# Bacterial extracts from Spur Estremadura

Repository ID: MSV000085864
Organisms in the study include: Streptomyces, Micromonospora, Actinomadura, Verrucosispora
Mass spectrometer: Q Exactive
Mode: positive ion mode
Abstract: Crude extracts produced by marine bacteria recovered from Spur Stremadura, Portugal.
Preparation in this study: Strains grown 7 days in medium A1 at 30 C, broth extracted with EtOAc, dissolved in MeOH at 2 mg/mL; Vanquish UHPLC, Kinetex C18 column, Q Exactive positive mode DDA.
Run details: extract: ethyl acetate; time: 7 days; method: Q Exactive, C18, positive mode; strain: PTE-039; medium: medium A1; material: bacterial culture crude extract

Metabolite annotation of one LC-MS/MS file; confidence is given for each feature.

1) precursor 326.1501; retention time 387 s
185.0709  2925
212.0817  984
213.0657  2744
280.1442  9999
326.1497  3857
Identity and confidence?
Likely formula C18H19N3O3 ([M+H]+, ion C18H20N3O3+). (p = 1.00).
Ranked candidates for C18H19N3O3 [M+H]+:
5% CCC(C)C(NC(=O)c1cc2c(cn1)[nH]c1ccccc12)C(=O)O
4% CC(C)CC(NC(=O)c1nccc2c1[nH]c1ccccc12)C(=O)O (in silico)
3% CC(C)CC(NC(=O)c1cc2c(cn1)[nH]c1ccccc12)C(=O)O
88% none of these
Annotated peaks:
185.0709 C11H9N2O+
212.0817 C12H10N3O+
213.0657 C12H9N2O2+
280.1442 C17H18N3O+ loss of CH2O2
326.1497 precursor

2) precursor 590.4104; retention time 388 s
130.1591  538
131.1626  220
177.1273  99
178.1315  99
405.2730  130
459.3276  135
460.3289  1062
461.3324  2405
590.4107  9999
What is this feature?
Unassigned.

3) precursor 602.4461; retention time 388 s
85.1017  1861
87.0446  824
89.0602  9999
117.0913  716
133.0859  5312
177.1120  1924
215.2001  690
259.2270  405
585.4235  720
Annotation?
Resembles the [M+NH4]+ spectrum of Polidocanol (CCCCCCCCCCCCOCCOCCOCCOCCOCCOCCOCCOCCOCCO, m/z 600.4681); the precursor differs by +O -CH2. 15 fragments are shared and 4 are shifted. That gives C29H60O11 ([M+NH4]+). The link is tentative.
Annotated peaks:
85.1017 C6H13+
87.0446 C4H7O2+
89.0602 C4H9O2+
117.0913 C6H13O2+
133.0859 C6H13O3+
177.1120 C8H17O4+
215.2001 C13H27O2+
259.2270 C15H31O3+
585.4235 C29H61O11+ loss of NH3

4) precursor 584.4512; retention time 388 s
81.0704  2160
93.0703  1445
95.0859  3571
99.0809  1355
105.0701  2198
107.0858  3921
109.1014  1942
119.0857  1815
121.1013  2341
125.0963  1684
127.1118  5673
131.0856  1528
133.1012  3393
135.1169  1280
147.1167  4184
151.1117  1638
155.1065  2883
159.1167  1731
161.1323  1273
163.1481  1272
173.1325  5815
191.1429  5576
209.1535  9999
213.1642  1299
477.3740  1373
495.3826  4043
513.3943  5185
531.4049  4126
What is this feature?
Likely formula C33H58O7 ([M+NH4]+, ion C33H62NO7+). (p = 0.95).
Annotated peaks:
81.0704 C6H9+
93.0703 C7H9+
95.0859 C7H11+
99.0809 C6H11O+
105.0701 C8H9+
107.0858 C8H11+
109.1014 C8H13+
119.0857 C9H11+
121.1013 C9H13+
125.0963 C8H13O+
127.1118 C8H15O+
131.0856 C10H11+
133.1012 C10H13+
135.1169 C10H15+
147.1167 C11H15+
151.1117 C10H15O+
155.1065 C9H15O2+
159.1167 C12H15+
161.1323 C12H17+
163.1481 C12H19+
173.1325 C13H17+
191.1429 C13H19O+
209.1535 C13H21O2+
213.1642 C16H21+
495.3826 C33H51O3+ loss of H11NO4
513.3943 C33H53O4+ loss of H9NO3
531.4049 C33H55O5+ loss of 2 H2O + NH3

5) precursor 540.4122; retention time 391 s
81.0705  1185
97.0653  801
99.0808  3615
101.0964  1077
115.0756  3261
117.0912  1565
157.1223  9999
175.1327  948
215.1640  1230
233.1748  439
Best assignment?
Likely formula C27H54O9 ([M+NH4]+, ion C27H58NO9+). Likely class: Organooxygen compounds. (p = 0.97).
Ranked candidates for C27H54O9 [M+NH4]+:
20% C=CCOCC(C)OCC(C)OCC(C)OCC(C)OCC(C)OCC(C)OCC(C)OCC(C)O (in silico)
80% none of these
Annotated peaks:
81.0705 C6H9+
97.0653 C6H9O+
99.0808 C6H11O+
101.0964 C6H13O+
115.0756 C6H11O2+
117.0912 C6H13O2+
157.1223 C9H17O2+
175.1327 C9H19O3+
215.1640 C12H23O3+
233.1748 C12H25O4+

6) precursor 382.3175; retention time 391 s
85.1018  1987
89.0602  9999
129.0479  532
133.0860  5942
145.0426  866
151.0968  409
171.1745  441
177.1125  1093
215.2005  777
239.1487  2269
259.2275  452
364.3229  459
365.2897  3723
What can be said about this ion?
Likely formula C19H40O6 ([M+NH4]+, ion C19H44NO6+). (p = 0.98).
Ranked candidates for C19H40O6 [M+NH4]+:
30% 3,6,9,12,15-Pentaoxatetracosan-1-ol, CCCCCCCCCOCCOCCOCCOCCOCCO
5% CC(C)CCCCCCOCCOCCOCCOCCOCCO
3% CCCCCC(C)CCOCCOCCOCCOCCOCCO
62% none of these
Annotated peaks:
85.1018 C6H13+
89.0602 C4H9O2+
133.0860 C6H13O3+
151.0968 C6H15O4+
171.1745 C11H23O+
177.1125 C8H17O4+
239.1487 C10H23O6+
365.2897 C19H41O6+ loss of NH3

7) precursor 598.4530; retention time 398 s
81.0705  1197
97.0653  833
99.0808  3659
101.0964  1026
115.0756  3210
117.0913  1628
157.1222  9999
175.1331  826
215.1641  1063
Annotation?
Likely formula C30H60O10 ([M+NH4]+, ion C30H64NO10+). (p = 0.90).
Ranked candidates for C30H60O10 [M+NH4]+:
16% C=CCOCC(C)OCC(C)OCC(C)OCC(C)OCC(C)OCC(C)OCC(C)OCC(C)OCC(C)O (in silico)
4% C=CCOC(C)COC(C)COC(C)COC(C)COC(C)COC(C)COC(C)COC(C)COC(C)CO (in silico)
3% 1,5,9,13,17,21,25,29,33,37-decaoxacyclotetracontane, C1COCCCOCCCOCCCOCCCOCCCOCCCOCCCOCCCOCCCOC1
77% none of these
Annotated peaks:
81.0705 C6H9+
97.0653 C6H9O+
99.0808 C6H11O+
101.0964 C6H13O+
115.0756 C6H11O2+
117.0913 C6H13O2+
157.1222 C9H17O2+
175.1331 C9H19O3+
215.1641 C12H23O3+

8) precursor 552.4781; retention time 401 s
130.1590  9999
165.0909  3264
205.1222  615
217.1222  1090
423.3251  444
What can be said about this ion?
Tentative composition C37H62NO2+. (p = 0.59).
Annotated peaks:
130.1590 C8H20N+
165.0909 C10H13O2+
205.1222 C13H17O2+
217.1222 C14H17O2+
423.3251 C29H43O2+

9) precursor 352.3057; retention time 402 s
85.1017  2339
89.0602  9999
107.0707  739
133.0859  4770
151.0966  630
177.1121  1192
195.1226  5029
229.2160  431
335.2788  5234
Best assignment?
Likely formula C18H38O5 ([M+NH4]+, ion C18H42NO5+). Likely class: Organooxygen compounds. (p = 0.99).
Ranked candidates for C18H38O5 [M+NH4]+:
37% 2-[2-[2-(2-decoxyethoxy)ethoxy]ethoxy]ethanol, CCCCCCCCCCOCCOCCOCCOCCO
5% 2-[2-[2-[2-(8-methylnonoxy)ethoxy]ethoxy]ethoxy]ethanol, CC(C)CCCCCCCOCCOCCOCCOCCO
58% none of these
Annotated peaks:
85.1017 C6H13+
107.0707 C4H11O3+
151.0966 C6H15O4+
195.1226 C8H19O5+
335.2788 C18H39O5+ loss of NH3

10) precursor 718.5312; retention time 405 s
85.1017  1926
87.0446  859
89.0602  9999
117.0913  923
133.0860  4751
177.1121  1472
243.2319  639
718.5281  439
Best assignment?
Likely formula C35H72O13 ([M+NH4]+, ion C35H76NO13+). Likely class: Organooxygen compounds. (p = 0.97).
Ranked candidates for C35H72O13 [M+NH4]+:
48% CCCCCCCCCCCOCCOCCOCCOCCOCCOCCOCCOCCOCCOCCOCCOCCO
52% none of these
Annotated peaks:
85.1017 C6H13+
87.0446 C4H7O2+
89.0602 C4H9O2+
117.0913 C6H13O2+
133.0860 C6H13O3+
177.1121 C8H17O4+
243.2319 C15H31O2+
718.5281 precursor

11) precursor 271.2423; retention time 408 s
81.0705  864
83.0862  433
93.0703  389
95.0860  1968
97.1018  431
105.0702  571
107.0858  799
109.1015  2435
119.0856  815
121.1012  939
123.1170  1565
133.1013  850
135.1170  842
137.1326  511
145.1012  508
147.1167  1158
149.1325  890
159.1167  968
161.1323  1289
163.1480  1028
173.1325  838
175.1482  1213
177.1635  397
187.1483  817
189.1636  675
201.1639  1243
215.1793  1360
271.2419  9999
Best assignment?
The ion is C20H31+. (p = 1.00).
Annotated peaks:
81.0705 C6H9+
83.0862 C6H11+
93.0703 C7H9+
95.0860 C7H11+
97.1018 C7H13+
105.0702 C8H9+
107.0858 C8H11+
109.1015 C8H13+
119.0856 C9H11+
121.1012 C9H13+
123.1170 C9H15+
133.1013 C10H13+
135.1170 C10H15+
137.1326 C10H17+
145.1012 C11H13+
147.1167 C11H15+
149.1325 C11H17+
159.1167 C12H15+
161.1323 C12H17+
163.1480 C12H19+
173.1325 C13H17+ loss of C7H14
175.1482 C13H19+ loss of C7H12
177.1635 C13H21+ loss of C7H10
187.1483 C14H19+ loss of C6H12
189.1636 C14H21+ loss of C6H10
201.1639 C15H21+ loss of C5H10
215.1793 C16H23+ loss of C4H8
271.2419 precursor

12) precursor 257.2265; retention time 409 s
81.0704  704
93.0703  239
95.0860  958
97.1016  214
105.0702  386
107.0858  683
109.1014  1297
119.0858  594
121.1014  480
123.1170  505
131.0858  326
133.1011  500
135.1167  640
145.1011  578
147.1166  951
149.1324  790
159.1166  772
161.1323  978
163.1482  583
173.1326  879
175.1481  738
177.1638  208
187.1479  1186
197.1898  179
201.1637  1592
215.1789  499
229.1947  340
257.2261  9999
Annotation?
The ion is C19H29+. (p = 1.00).
Annotated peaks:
81.0704 C6H9+
93.0703 C7H9+
95.0860 C7H11+
97.1016 C7H13+
105.0702 C8H9+
107.0858 C8H11+
109.1014 C8H13+
119.0858 C9H11+
121.1014 C9H13+
123.1170 C9H15+
131.0858 C10H11+
133.1011 C10H13+
135.1167 C10H15+
145.1011 C11H13+
147.1166 C11H15+
149.1324 C11H17+
159.1166 C12H15+ loss of C7H14
161.1323 C12H17+ loss of C7H12
163.1482 C12H19+ loss of C7H10
173.1326 C13H17+ loss of C6H12
175.1481 C13H19+ loss of C6H10
177.1638 C13H21+ loss of C6H8
187.1479 C14H19+ loss of C5H10
201.1637 C15H21+ loss of C4H8
215.1789 C16H23+ loss of C3H6
229.1947 C17H25+ loss of C2H4
257.2261 precursor

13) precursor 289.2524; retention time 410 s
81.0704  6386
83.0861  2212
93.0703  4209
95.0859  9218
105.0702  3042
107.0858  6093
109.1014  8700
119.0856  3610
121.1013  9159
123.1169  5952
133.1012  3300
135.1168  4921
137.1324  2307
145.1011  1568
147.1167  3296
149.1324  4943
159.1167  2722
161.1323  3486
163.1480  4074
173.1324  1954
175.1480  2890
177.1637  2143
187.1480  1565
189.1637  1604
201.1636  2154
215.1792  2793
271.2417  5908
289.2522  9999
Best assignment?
The ion is C20H33O+. (p = 1.00).
Annotated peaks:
81.0704 C6H9+
83.0861 C6H11+
93.0703 C7H9+
95.0859 C7H11+
105.0702 C8H9+
107.0858 C8H11+
109.1014 C8H13+
119.0856 C9H11+
121.1013 C9H13+
123.1169 C9H15+
133.1012 C10H13+
135.1168 C10H15+
137.1324 C10H17+
145.1011 C11H13+
147.1167 C11H15+
149.1324 C11H17+
159.1167 C12H15+
161.1323 C12H17+
163.1480 C12H19+
173.1324 C13H17+
175.1480 C13H19+
177.1637 C13H21+
187.1480 C14H19+
189.1637 C14H21+
201.1636 C15H21+ loss of C5H12O
215.1792 C16H23+ loss of C4H10O
271.2417 C20H31+ loss of H2O
289.2522 precursor

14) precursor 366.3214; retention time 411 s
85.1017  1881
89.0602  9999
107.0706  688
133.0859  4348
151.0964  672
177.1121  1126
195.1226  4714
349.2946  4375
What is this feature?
Likely formula C19H40O5 ([M+NH4]+, ion C19H44NO5+). Likely class: Organooxygen compounds. (p = 0.99).
Ranked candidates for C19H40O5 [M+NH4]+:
49% 2-[2-[2-(2-undecoxyethoxy)ethoxy]ethoxy]ethanol, CCCCCCCCCCCOCCOCCOCCOCCO
51% none of these
Annotated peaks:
85.1017 C6H13+
107.0706 C4H11O3+
151.0964 C6H15O4+
195.1226 C8H19O5+
349.2946 C19H41O5+ loss of NH3

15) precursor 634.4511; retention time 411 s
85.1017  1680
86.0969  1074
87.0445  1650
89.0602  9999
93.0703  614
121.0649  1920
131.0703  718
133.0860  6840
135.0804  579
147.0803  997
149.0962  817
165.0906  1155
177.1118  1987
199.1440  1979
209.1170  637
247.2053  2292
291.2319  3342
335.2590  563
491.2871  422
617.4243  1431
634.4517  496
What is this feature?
The ion is C33H64NO10+. Likely class: Phenol ethers. (p = 1.00).
Annotated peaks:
85.1017 C6H13+
87.0445 C4H7O2+
89.0602 C4H9O2+
93.0703 C7H9+
121.0649 C8H9O+
131.0703 C6H11O3+
133.0860 C6H13O3+
135.0804 C9H11O+
147.0803 C10H11O+
149.0962 C10H13O+
165.0906 C10H13O2+
177.1118 C8H17O4+
209.1170 C12H17O3+
247.2053 C17H27O+
291.2319 C19H31O2+
335.2590 C21H35O3+
491.2871 C24H43O10+
617.4243 C33H61O10+ loss of NH3
634.4517 precursor

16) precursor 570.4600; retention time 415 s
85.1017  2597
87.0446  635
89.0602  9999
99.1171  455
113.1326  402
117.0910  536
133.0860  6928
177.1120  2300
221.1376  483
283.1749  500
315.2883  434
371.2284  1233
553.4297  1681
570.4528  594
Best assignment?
Level 3: related to the [M+NH4]+ ion of Polidocanol, CCCCCCCCCCCCOCCOCCOCCOCCOCCOCCOCCOCCOCCO, with -CH2O (-30.0106 Da). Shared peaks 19, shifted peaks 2. Ion C29H64NO9+, neutral C29H60O9. The link is tentative.
Annotated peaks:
85.1017 C6H13+
87.0446 C4H7O2+
89.0602 C4H9O2+
99.1171 C7H15+
113.1326 C8H17+
117.0910 C6H13O2+
133.0860 C6H13O3+
177.1120 C8H17O4+
221.1376 C10H21O5+
283.1749 C12H27O7+
371.2284 C16H35O9+
553.4297 C29H61O9+ loss of NH3
570.4528 precursor

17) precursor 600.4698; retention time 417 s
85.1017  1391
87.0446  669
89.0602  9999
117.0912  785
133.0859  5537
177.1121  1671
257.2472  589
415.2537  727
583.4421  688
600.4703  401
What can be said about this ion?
Likely formula C30H62O10 ([M+NH4]+, ion C30H66NO10+). Likely class: Organooxygen compounds. (p = 0.97).
Ranked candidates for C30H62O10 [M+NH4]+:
51% CCCCCCCCCCOCC(C)OCC(C)OCCOCCOCCOCCOCCOCCOCCO
3% Polidocanol, CCCCCCCCCCCCOCCOCCOCCOCCOCCOCCOCCOCCOCCO
46% none of these
Annotated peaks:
85.1017 C6H13+
87.0446 C4H7O2+
89.0602 C4H9O2+
117.0912 C6H13O2+
133.0859 C6H13O3+
177.1121 C8H17O4+
257.2472 C16H33O2+
415.2537 C18H39O10+
583.4421 C30H63O10+ loss of NH3
600.4703 precursor

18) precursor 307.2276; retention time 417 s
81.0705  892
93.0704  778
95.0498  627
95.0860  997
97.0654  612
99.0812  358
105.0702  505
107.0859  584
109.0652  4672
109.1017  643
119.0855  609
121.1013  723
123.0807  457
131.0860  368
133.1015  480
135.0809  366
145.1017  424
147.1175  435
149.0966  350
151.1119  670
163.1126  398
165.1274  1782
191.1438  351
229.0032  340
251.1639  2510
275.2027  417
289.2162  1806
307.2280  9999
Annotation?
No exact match. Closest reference: FA 18:3 ([M+H]+ 279.2319), shifted by +27.9949 (+CO). (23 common, 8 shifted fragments) Likely C19H30O3, observed as [M+H]+. The formula is firmer than the structure.
Annotated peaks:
81.0705 C6H9+
93.0704 C7H9+
95.0498 C6H7O+
95.0860 C7H11+
97.0654 C6H9O+
105.0702 C8H9+
107.0859 C8H11+
109.0652 C7H9O+
109.1017 C8H13+
119.0855 C9H11+
121.1013 C9H13+
123.0807 C8H11O+
131.0860 C10H11+
133.1015 C10H13+
135.0809 C9H11O+
145.1017 C11H13+
147.1175 C11H15+
149.0966 C10H13O+
151.1119 C10H15O+
163.1126 C11H15O+
165.1274 C11H17O+
191.1438 C13H19O+
251.1639 C15H23O3+ loss of C4H8
289.2162 C19H29O2+ loss of H2O
307.2280 precursor

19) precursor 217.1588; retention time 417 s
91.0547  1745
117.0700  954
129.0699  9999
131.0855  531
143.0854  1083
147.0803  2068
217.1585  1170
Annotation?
The ion is C15H21O+. (p = 1.00).
Annotated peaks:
91.0547 C7H7+
117.0700 C9H9+
129.0699 C10H9+ loss of C5H12O
131.0855 C10H11+ loss of C5H10O
143.0854 C11H11+ loss of C4H10O
147.0803 C10H11O+ loss of C5H10
217.1585 precursor

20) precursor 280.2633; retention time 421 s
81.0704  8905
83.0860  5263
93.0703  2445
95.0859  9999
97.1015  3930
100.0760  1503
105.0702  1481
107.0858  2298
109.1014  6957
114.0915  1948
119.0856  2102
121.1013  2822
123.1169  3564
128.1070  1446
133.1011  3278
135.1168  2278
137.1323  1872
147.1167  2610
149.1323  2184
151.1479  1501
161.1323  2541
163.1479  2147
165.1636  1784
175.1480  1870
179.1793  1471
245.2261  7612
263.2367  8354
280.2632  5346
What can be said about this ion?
The ion is C18H34NO+. Likely class: Fatty Acyls. (p = 0.99).
Annotated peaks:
81.0704 C6H9+
83.0860 C6H11+
93.0703 C7H9+
95.0859 C7H11+
97.1015 C7H13+
100.0760 C5H10NO+
105.0702 C8H9+
107.0858 C8H11+
109.1014 C8H13+
114.0915 C6H12NO+
119.0856 C9H11+
121.1013 C9H13+
123.1169 C9H15+
128.1070 C7H14NO+
133.1011 C10H13+
135.1168 C10H15+
137.1323 C10H17+
147.1167 C11H15+
149.1323 C11H17+
151.1479 C11H19+
163.1479 C12H19+
165.1636 C12H21+
179.1793 C13H23+
245.2261 C18H29+ loss of H2O + NH3
263.2367 C18H31O+ loss of NH3
280.2632 precursor

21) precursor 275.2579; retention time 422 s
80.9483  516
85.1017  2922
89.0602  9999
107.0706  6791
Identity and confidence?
The ion is C16H35O3+. (p = 1.00).
Annotated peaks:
85.1017 C6H13+
107.0706 C4H11O3+

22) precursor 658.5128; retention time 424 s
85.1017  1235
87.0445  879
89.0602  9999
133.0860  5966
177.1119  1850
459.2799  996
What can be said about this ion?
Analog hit: Polidocanol | CCCCCCCCCCCCOCCOCCOCCOCCOCCOCCOCCOCCOCCO | [M+NH4]+ | delta +58.0419 | +C3H6O. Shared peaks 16, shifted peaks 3. Likely C33H68O11, observed as [M+NH4]+. The link is tentative.
Annotated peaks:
85.1017 C6H13+
87.0445 C4H7O2+
89.0602 C4H9O2+
133.0860 C6H13O3+
177.1119 C8H17O4+
